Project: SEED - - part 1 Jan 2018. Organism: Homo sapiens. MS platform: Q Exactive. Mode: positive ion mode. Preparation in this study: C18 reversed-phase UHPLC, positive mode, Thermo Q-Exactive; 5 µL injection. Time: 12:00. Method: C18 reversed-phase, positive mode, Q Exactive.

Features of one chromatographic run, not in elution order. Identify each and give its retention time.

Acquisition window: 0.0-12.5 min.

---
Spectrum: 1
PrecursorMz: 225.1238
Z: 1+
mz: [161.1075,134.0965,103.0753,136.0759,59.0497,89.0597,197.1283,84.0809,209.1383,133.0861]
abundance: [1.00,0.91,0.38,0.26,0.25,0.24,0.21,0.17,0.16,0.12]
label: ["C10H13N2+","C9H12N+","C5H11O2+","C8H10NO+","C3H7O+",null,"C10H17N2O2+","C5H10N+",null,null]
-> C11H17N2O3+; most likely C11H16N2O3 as [M+H]+. No structure assigned. (p = 0.76). Observed at 1.1 min.

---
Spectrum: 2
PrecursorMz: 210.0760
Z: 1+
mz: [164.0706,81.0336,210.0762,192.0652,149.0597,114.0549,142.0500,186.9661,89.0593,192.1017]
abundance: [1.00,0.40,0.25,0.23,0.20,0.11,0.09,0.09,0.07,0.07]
label: ["C9H10NO2+","C5H5O+","C10H12NO4+ precursor","C10H10NO3+","C9H9O2+","C5H8NO2+","C6H8NO3+",null,"C4H9O2+",null]
-> C10H12NO4+; most likely C10H11NO4 as [M+H]+. No structure assigned. (p = 0.94). Observed at 1.6 min.
Ranked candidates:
1-(furan-2-ylmethyl)-5-oxopyrrolidine-2-carboxylic acid, O=C(O)C1CCC(=O)N1Cc1ccco1 as [M+H]+: 0.19
furan-2-ylmethyl (2S)-5-oxopyrrolidine-2-carboxylate, O=C1CCC(C(=O)OCc2ccco2)N1 as [M+H]+: 0.10
2-(furan-2-ylmethylamino)pentanedioic acid, O=C(O)CCC(NCc1ccco1)C(=O)O as [M+H-H2O]+: 0.05
1-(2-furylmethyl)-5-oxopyrrolidine-3-carboxylic acid, O=C(O)C1CC(=O)N(Cc2ccco2)C1 as [M+H]+: 0.05
none of these: 0.61

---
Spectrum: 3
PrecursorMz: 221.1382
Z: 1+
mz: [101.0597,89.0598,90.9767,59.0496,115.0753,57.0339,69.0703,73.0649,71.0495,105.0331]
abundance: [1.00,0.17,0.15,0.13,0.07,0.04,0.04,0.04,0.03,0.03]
label: ["C5H9O2+","C4H9O2+",null,"C3H7O+","C6H11O2+","C3H5O+",null,null,null,null]
-> C10H21O5+; most likely C10H20O5 as [M+H]+. No structure assigned. (p = 0.98). Observed at 1.4 min.
Ranked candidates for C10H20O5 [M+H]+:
2-[2-(2-methoxyethoxy)ethoxy]ethyl propanoate, CCC(=O)OCCOCCOCCOC: 0.07
1-[2-[2-(2-methoxyethoxy)ethoxy]ethoxy]propan-2-one, COCCOCCOCCOCC(C)=O (in silico): 0.05
none of these: 0.88

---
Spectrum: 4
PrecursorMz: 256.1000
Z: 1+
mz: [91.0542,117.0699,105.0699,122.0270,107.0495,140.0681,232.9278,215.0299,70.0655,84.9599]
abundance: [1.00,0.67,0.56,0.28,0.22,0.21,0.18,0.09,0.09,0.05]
label: ["C7H7+","C9H9+","C8H9+","C3H8NO2S+","C7H7O+",null,null,null,"C4H8N+",null]
-> C12H18NO3S+; most likely C12H17NO3S as [M+H]+. No structure assigned. (p = 0.92). Observed at 1.4 min.
Ranked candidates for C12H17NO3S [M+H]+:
NC(CSC(CCO)c1ccccc1)C(=O)O (in silico): 0.16
none of these: 0.84

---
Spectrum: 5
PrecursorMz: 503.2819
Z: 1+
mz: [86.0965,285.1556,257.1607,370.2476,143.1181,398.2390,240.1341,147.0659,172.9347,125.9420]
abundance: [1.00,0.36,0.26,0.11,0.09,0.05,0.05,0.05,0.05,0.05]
label: ["C5H12N+",null,"C11H21N4O3+",null,"C7H15N2O+","C18H32N5O5+","C11H18N3O3+",null,null,null]
-> C21H39N6O8+; most likely C21H38N6O8 as [M+H]+. No structure assigned. (p = 0.94). Observed at 1.6 min.

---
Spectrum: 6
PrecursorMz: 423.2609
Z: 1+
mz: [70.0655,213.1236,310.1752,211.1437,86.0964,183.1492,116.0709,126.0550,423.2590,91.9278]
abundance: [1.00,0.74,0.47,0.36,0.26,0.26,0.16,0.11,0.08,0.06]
label: ["C4H8N+","C10H17N2O3+","C15H24N3O4+","C11H19N2O2+","C5H12N+","C10H19N2O+","C5H10NO2+","C6H8NO2+","C21H35N4O5+ precursor",null]
-> C21H35N4O5+; most likely C21H34N4O5 as [M+H]+. No structure assigned. (p = 0.98). Observed at 1.3 min.
Ranked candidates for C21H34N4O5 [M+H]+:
CC(C)CC(N)C(=O)N1CCCC1C(=O)N1CCCC1C(=O)N1CCCC1C(=O)O (in silico): 0.12
CCC(C)C(N)C(=O)N1CCCC1C(=O)N1CCCC1C(=O)N1CCCC1C(=O)O (in silico): 0.09
none of these: 0.79

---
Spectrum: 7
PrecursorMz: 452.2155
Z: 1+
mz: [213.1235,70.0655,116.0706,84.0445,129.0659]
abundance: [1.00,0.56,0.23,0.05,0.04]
label: ["C10H17N2O3+","C4H8N+","C5H10NO2+","C4H6NO+",null]
-> The ion is C20H30N5O7+. (p = 1.00). Observed at 0.9 min.

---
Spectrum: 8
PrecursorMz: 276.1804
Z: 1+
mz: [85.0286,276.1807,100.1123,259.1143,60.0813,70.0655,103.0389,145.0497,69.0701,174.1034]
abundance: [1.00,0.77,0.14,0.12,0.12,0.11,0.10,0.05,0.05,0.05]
label: ["C4H5O2+","C13H26NO5+ precursor","C6H14N+",null,"C3H10N+","C4H8N+","C4H7O3+","C6H9O4+","C5H9+",null]
-> Lipid: CAR 6:0;O (C13H25NO5, [M+H]+). Observed at 0.9 min.

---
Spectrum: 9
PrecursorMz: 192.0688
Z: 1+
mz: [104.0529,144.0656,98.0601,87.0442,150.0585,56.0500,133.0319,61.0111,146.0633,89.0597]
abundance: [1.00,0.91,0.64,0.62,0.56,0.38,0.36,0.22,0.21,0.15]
label: ["C4H10NS+","C6H10NO3+","C5H8NO+",null,"C5H12NO2S+","C3H6N+","C5H9O2S+","C2H5S+","C6H12NOS+",null]
-> N-acetyl-dl-methionine, C7H13NO3S, [M+H]+, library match (level 2). SMILES N(=C(C)O)C(CCSC)C(=O)O Ambiguous: CCCC(=O)NC(CS)C(=O)O fits too. Observed at 0.9 min.

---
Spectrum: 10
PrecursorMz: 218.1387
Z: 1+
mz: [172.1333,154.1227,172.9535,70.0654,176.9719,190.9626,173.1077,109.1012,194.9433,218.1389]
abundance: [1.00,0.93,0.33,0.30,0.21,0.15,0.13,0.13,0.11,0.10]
label: ["C9H18NO2+","C9H16NO+",null,"C4H8N+",null,null,null,"C8H13+",null,"C10H20NO4+ precursor"]
-> The ion is C10H20NO4+. Class: Carboxylic acids and derivatives. (p = 1.00). Observed at 1.0 min.

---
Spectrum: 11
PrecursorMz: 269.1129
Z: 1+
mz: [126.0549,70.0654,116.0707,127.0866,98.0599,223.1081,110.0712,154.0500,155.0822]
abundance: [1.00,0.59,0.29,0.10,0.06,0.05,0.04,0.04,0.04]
label: ["C6H8NO2+","C4H8N+","C5H10NO2+","C6H11N2O+","C5H8NO+","C11H15N2O3+",null,null,null]
-> C12H17N2O5+; most likely C12H16N2O5 as [M+H]+. No structure assigned. (p = 0.94). Observed at 1.4 min.

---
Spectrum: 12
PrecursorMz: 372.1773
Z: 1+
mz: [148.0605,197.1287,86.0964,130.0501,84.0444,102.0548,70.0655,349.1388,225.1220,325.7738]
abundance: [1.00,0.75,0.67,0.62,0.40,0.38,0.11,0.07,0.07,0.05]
label: ["C5H10NO4+","C10H17N2O2+","C5H12N+","C5H8NO3+","C4H6NO+","C4H8NO2+","C4H8N+",null,null,null]
-> C16H26N3O7+; most likely C16H25N3O7 as [M+H]+. No structure assigned. (p = 0.93). Observed at 1.7 min.
Ranked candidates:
CC(C)CC(NC(=O)C1CCC(=O)N1)C(=O)NC(CCC(=O)O)C(=O)O as [M+H]+ (in silico): 0.15
Glu-Leu-Glu, CC(C)CC(NC(=O)C(N)CCC(=O)O)C(=O)NC(CCC(=O)O)C(=O)O as [M+H-H2O]+: 0.10
none of these: 0.75

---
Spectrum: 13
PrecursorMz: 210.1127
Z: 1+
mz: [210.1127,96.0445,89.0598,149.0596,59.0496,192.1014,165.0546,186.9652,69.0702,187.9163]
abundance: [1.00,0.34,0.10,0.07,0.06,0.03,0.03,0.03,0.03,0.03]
label: ["C11H16NO3+ precursor","C5H6NO+",null,"C9H9O2+","C3H7O+","C11H14NO2+","C9H9O3+",null,"C5H9+",null]
-> The ion is C11H16NO3+. (p = 0.98). Observed at 1.2 min.
Ranked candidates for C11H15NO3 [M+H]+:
CCC(C)C(C(=O)O)n1ccccc1=O (in silico): 0.11
6-(4-oxo-1-pyridinyl)hexanoic acid, O=C(O)CCCCCn1ccc(=O)cc1: 0.07
none of these: 0.82

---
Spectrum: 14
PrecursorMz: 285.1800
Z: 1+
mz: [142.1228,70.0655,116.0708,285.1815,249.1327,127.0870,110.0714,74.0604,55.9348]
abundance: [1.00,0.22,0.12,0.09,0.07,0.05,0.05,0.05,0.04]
label: ["C8H16NO+","C4H8N+","C5H10NO2+","C14H25N2O4+ precursor",null,"C6H11N2O+",null,"C3H8NO+",null]
-> C14H25N2O4+; most likely C14H24N2O4 as [M+H]+. No structure assigned. Class: Carboxylic acids and derivatives. (p = 0.97). Observed at 1.3 min.

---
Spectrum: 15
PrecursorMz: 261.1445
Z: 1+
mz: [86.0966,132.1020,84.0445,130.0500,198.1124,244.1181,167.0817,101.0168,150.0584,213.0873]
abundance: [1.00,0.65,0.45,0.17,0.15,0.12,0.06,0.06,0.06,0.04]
label: ["C5H12N+","C6H14NO2+","C4H6NO+","C5H8NO3+","C10H16NO3+","C11H18NO5+",null,null,null,null]
-> C11H20N2O5, seen as [M+H]+. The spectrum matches gamma-Glutamylleucine, CC(C)CC(NC(=O)CCC(N)C(=O)O)C(=O)O (MSI level 2). Regioisomers cannot be ruled out by MS2. Observed at 0.9 min.

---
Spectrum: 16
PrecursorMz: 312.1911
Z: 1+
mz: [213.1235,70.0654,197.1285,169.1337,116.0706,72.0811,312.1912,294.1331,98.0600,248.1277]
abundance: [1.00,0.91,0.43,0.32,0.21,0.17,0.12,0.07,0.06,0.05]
label: ["C10H17N2O3+ (piece *N1CCCC1C(=O)N1CCCC1C(=O)O)","C4H8N+ pyrrolinium (proline/pyrrolidine immonium)","C10H17N2O2+ (piece *C(=O)C1CCCN1C(=O)C(N)C(C)C)","C9H17N2O+ (piece *C1CCCN1C(=O)C(N)C(C)C)","C5H10NO2+ (piece *N1CCCC1C(=O)O)","C4H10N+ valine immonium","C15H26N3O4+ precursor",null,null,null]
-> Putatively Val-pro-pro (C15H25N3O4, [M+H]+): CC(C)C(N)C(=O)N1CCCC1C(=O)N1CCCC1C(=O)O. Observed at 0.9 min.

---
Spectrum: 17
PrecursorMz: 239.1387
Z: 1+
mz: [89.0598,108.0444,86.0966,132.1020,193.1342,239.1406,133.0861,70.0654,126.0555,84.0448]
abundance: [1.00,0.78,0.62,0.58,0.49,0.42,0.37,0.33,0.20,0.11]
label: [null,"C6H6NO+","C5H12N+","C6H14NO2+","C11H17N2O+","C12H19N2O3+ precursor",null,"C4H8N+","C6H8NO2+","C4H6NO+"]
-> The ion is C12H19N2O3+. (p = 0.90). Observed at 1.0 min.

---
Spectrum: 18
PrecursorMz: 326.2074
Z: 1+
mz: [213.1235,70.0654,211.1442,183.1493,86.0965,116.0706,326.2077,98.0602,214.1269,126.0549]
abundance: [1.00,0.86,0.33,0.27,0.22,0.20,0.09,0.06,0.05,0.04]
label: ["C10H17N2O3+","C4H8N+","C11H19N2O2+","C10H19N2O+","C5H12N+","C5H10NO2+","C16H28N3O4+ precursor","C5H8NO+",null,"C6H8NO2+"]
-> C16H28N3O4+; most likely C16H27N3O4 as [M+H]+. No structure assigned. Class: Polypeptides. (p = 0.99). Observed at 1.0 min.
Ranked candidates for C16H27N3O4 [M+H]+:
Ile-Pro-Pro, CCC(C)C(N)C(=O)N1CCCC1C(=O)N1CCCC1C(=O)O: 0.56
Leu-Pro-Pro, CC(C)CC(N)C(=O)N1CCCC1C(=O)N1CCCC1C(=O)O: 0.13
none of these: 0.31
